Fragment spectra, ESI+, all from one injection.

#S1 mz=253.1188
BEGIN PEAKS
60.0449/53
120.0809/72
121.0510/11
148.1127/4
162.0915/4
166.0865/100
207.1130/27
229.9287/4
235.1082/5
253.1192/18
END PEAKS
C12H16N2O4, [M+H]+: Ser-phe or an isomer (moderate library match). NC(CO)C(=O)NC(Cc1ccccc1)C(=O)O. Compound class: Carboxylic acids and derivatives. tR 1.2 min.
Assigned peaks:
- 60.0449: C2H6NO+
- 120.0809: C8H10N+
- 162.0915: C10H12NO+ loss of C2H5NO3
- 166.0865: C9H12NO2+ loss of C3H5NO2
- 207.1130: C11H15N2O2+ loss of CH2O2
- 235.1082: C12H15N2O3+ loss of H2O
- 253.1192: precursor

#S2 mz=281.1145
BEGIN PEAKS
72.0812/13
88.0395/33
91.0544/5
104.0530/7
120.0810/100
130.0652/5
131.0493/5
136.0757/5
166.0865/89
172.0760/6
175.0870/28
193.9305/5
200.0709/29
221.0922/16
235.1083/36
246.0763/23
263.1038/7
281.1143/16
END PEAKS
Level 2: Asp-Phe | C13H16N2O5 | [M+H]+ | NC(CC(=O)O)C(O)=NC(Cc1ccccc1)C(=O)O A positional isomer or stereoisomer could give the same spectrum. Compound class: Carboxylic acids and derivatives. tR 1.2 min.
Assigned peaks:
- 88.0395: C3H6NO2+
- 91.0544: C7H7+ benzyl/tropylium
- 120.0810: C8H10N+ phenylalanine immonium
- 130.0652: C9H8N+
- 131.0493: C9H7O+
- 166.0865: C9H12NO2+
- 172.0760: C11H10NO+
- 175.0870: C10H11N2O+
- 200.0709: C12H10NO2+ loss of CH7NO3
- 221.0922: C11H13N2O3+ (piece *C(N)C(O)=NC(Cc1ccccc1)C(=O)O)
- 235.1083: C12H15N2O3+ loss of CH2O2
- 246.0763: C13H12NO4+ loss of H2O + NH3
- 263.1038: C13H15N2O4+ loss of H2O
- 281.1143: precursor

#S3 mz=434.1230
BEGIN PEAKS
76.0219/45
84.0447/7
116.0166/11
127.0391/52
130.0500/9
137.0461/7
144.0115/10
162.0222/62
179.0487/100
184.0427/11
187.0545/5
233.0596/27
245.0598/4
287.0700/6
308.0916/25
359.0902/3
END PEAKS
C16H24N3O9S+; most likely C16H23N3O9S as [M+H]+. No structure assigned. Likely class: Carboxylic acids and derivatives. tR 1.2 min.
Assigned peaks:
- 76.0219: C2H6NS+
- 84.0447: C4H6NO+
- 116.0166: C4H6NOS+
- 127.0391: C6H7O3+
- 130.0500: C5H8NO3+
- 144.0115: C5H6NO2S+
- 162.0222: C5H8NO3S+
- 184.0427: C8H10NO2S+
- 245.0598: C9H13N2O4S+
- 287.0700: C11H15N2O5S+
- 308.0916: C10H18N3O6S+

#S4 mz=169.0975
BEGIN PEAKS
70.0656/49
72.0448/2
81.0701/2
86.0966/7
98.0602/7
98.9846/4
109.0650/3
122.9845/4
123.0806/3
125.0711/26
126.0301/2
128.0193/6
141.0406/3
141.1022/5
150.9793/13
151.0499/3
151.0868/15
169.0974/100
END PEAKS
C8H13N2O2+; most likely C8H12N2O2 as [M+H]+. No structure assigned. tR 1.2 min.
Assigned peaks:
- 70.0656: C4H8N+ loss of C4H5NO2
- 72.0448: C3H6NO+ loss of C5H7NO
- 81.0701: C6H9+ loss of C2H4N2O2
- 86.0966: C5H12N+ loss of C3HNO2
- 98.0602: C5H8NO+ loss of C3H5NO
- 109.0650: C7H9O+ loss of CH4N2O
- 125.0711: C6H9N2O+ loss of C2H4O
- 141.1022: C7H13N2O+ loss of CO
- 151.0868: C8H11N2O+ loss of H2O
- 169.0974: precursor
Ranked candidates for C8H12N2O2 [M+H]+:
- Cyclo(-Ala-Pro), CC1N=C(O)C2CCCN2C1=O, p=37%
- N-prop-2-enoylpyrrolidine-2-carboxamide, C=CC(=O)NC(=O)C1CCCN1, p=4%
- not listed, p=59%

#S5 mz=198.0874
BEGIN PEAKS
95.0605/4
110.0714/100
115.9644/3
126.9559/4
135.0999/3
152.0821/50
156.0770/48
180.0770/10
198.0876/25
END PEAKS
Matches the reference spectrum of N-Acetylhistidine. Formula C8H11N3O3, ion [M+H]+, structure CC(=O)NC(Cc1cnc[nH]1)C(=O)O. Class: Organic acids and derivatives / Carboxylic acids and derivatives. tR 1.2 min.
Assigned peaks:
- 95.0605: C5H7N2+
- 110.0714: C5H8N3+ histidine immonium
- 152.0821: C7H10N3O+ loss of CH2O2
- 156.0770: C6H10N3O2+ loss of C2H2O
- 180.0770: C8H10N3O2+ loss of H2O
- 198.0876: precursor

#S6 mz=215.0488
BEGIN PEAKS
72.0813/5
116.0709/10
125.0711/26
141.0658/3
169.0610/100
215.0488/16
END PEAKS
Best ion formula, uncertain: C8H11N2O3S+. tR 1.2 min.
Assigned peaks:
- 116.0709: C5H10NO2+ loss of C3HNOS
- 125.0711: C6H9N2O+ loss of C2H2O2S
- 169.0610: C7H9N2O3+ loss of CH2S
- 215.0488: precursor

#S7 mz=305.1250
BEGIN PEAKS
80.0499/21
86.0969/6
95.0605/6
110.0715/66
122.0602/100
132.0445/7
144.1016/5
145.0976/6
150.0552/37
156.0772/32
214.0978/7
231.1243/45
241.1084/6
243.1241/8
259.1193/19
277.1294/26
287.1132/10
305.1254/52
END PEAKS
C14H17N4O4+; most likely C14H16N4O4 as [M+H]+. No structure assigned. Likely class: Carboxylic acids and derivatives. tR 1.2 min.
Assigned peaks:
- 80.0499: C5H6N+
- 86.0969: C5H12N+
- 95.0605: C5H7N2+
- 110.0715: C5H8N3+
- 122.0602: C7H8NO+
- 132.0445: C8H6NO+
- 145.0976: C6H13N2O2+
- 150.0552: C8H8NO2+
- 156.0772: C6H10N3O2+
- 214.0978: C12H12N3O+ loss of C2H5NO3
- 231.1243: C12H15N4O+ loss of C2H2O3
- 241.1084: C13H13N4O+ loss of CH2O2 + H2O
- 243.1241: C13H15N4O+ loss of CH2O3
- 259.1193: C13H15N4O2+ loss of CH2O2
- 277.1294: C13H17N4O3+ loss of CO
- 305.1254: precursor
Ranked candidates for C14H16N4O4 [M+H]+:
- O=Cc1cccn1CCC(=O)NC(Cc1cnc[nH]1)C(=O)O (in silico), p=14%
- CC(=O)c1cccn1CC(=O)NC(Cc1cnc[nH]1)C(=O)O (in silico), p=3%
- not listed, p=83%

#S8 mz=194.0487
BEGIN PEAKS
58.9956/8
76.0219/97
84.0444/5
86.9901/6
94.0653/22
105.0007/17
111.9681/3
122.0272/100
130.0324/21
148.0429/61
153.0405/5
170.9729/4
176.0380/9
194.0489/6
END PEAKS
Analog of N-acetyl-l-cysteine (CC(=O)NC(CS)C(=O)O); mass difference +30.0106, +CH2O. (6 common, 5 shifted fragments) So [M+H]+ of C6H11NO4S. The link is tentative. tR 1.3 min.
Assigned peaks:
- 58.9956: C2H3S+
- 76.0219: C2H6NS+
- 84.0444: C4H6NO+
- 86.9901: C3H3OS+
- 105.0007: C3H5O2S+ loss of C3H7NO2
- 122.0272: C3H8NO2S+ loss of C3H4O2
- 130.0324: C5H8NOS+ loss of CH2O2 + H2O
- 148.0429: C5H10NO2S+ loss of CH2O2
- 176.0380: C6H10NO3S+ loss of H2O
- 194.0489: precursor

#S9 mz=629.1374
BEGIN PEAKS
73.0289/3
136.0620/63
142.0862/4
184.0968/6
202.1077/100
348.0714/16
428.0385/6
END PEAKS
C19H31N6O14P2+; most likely C19H30N6O14P2 as [M+H]+. No structure assigned. Likely class: Purine nucleotides. tR 1.3 min.
Assigned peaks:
- 136.0620: C5H6N5+
- 202.1077: C9H16NO4+
Ranked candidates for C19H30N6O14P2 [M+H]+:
- CC(C)(COP(=O)(O)OP(=O)(O)OCC1OC(n2cnc3c(N)ncnc32)C(O)C1O)C(O)C(=O)NCCC(=O)O (in silico), p=21%
- CC(C)(COP(=O)(O)O)C(O)C(=O)NCCC(=O)OP(=O)(O)OCC1OC(n2cnc3c(N)ncnc32)C(O)C1O, p=4%
- not listed, p=75%

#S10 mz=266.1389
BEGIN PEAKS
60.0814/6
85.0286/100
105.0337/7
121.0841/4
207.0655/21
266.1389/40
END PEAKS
C14H20NO4, seen as [M]+. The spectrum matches Benzoyl-carnitine, C[N+](C)(C)CC(CC(=O)O)OC(=O)c1ccccc1 (MSI level 2). Compound class: Benzene and substituted derivatives. tR 1.3 min.
Assigned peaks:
- 60.0814: C3H10N+ protonated trimethylamine
- 85.0286: C4H5O2+ acylcarnitine marker
- 105.0337: C7H5O+ benzoyl
- 207.0655: C11H11O4+ (piece *CC(CC(=O)O)OC(=O)c1ccccc1)
- 266.1389: precursor

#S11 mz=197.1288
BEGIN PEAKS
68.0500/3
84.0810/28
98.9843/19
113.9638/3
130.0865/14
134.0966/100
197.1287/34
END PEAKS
Composition C10H17N2O2+; not identified further. Likely class: Carboxylic acids and derivatives. tR 1.5 min.
Assigned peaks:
- 84.0810: C5H10N+
- 130.0865: C6H12NO2+ loss of C4H5N
- 134.0966: C9H12N+ loss of CH5NO2
- 197.1287: precursor

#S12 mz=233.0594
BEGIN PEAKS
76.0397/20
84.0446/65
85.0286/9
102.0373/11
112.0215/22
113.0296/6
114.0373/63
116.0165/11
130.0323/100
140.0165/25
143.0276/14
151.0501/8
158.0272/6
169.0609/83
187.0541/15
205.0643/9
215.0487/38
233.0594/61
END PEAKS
Composition C8H13N2O4S+; not identified further. Likely class: Carboxylic acids and derivatives. tR 1.5 min.
Assigned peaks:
- 76.0397: C2H6NO2+
- 84.0446: C4H6NO+
- 85.0286: C4H5O2+
- 102.0373: C4H8NS+
- 112.0215: C5H6NS+
- 114.0373: C5H8NS+
- 116.0165: C4H6NOS+
- 130.0323: C5H8NOS+
- 140.0165: C6H6NOS+ loss of C2H7NO3
- 143.0276: C5H7N2OS+ loss of C3H6O3
- 151.0501: C7H7N2O2+ loss of CH6O2S
- 158.0272: C6H8NO2S+ loss of C2H5NO2
- 169.0609: C7H9N2O3+ loss of CH4OS
- 187.0541: C7H11N2O2S+ loss of CH2O2
- 205.0643: C7H13N2O3S+ loss of CO
- 215.0487: C8H11N2O3S+ loss of H2O
- 233.0594: precursor

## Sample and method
Mass spectrometer: Q Exactive
Sample metadata: extract: methanol-water 1:1; material: Beef; method: reverse phase C18, positive ESI, Q Exactive
Dataset: Burger ingredients common human diet
Accession: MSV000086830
